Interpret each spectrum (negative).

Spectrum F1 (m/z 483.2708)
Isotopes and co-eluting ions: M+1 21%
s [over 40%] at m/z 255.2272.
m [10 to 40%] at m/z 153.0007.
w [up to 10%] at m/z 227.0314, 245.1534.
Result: Likely formula C22H45O9P ([M-H]-, ion C22H44O9P-). Class: Glycerophospholipids. Elutes at 41.0 min. CE 35.

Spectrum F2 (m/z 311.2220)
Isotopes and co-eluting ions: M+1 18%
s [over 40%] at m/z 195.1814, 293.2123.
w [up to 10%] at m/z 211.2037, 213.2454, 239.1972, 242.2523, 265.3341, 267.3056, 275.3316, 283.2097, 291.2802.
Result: Composition C18H31O4-; not identified further. Elutes at 41.2 min. CE 35.

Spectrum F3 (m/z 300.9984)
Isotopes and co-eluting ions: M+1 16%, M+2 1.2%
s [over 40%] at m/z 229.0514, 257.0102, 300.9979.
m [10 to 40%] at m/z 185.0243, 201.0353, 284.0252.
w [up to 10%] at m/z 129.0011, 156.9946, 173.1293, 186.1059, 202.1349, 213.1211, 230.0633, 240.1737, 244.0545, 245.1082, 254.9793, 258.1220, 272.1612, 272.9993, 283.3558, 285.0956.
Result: Ellagic acid, O=c1oc2c(O)c(O)cc3c(=O)oc4c(O)c(O)cc1c4c23 or a close isomer (C14H6O8, [M-H]-). Elutes at 23.1 min. CE 35.
Candidates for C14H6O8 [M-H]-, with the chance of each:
44% Ellagic acid, O=c1oc2c(O)c(O)cc3c(=O)oc4c(O)c(O)cc1c4c23
5% O=c1c(O)cc2c(O)oc3c(=O)cc(O)c4c(O)oc1c2c43
5% O=c1cc(O)c2c(O)oc3c(=O)cc(O)c4c(O)oc1c2c43
46% none of these

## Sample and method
Listed for the study as a whole: Jatropha curcas, blank sample
Mass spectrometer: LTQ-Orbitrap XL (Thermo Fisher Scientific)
Sample: isolate: KDRI2022_SE15_JC0001; dev stage: stage 1 (female flower-buds); tissue: fruit; organism: Jatropha curcas
Project: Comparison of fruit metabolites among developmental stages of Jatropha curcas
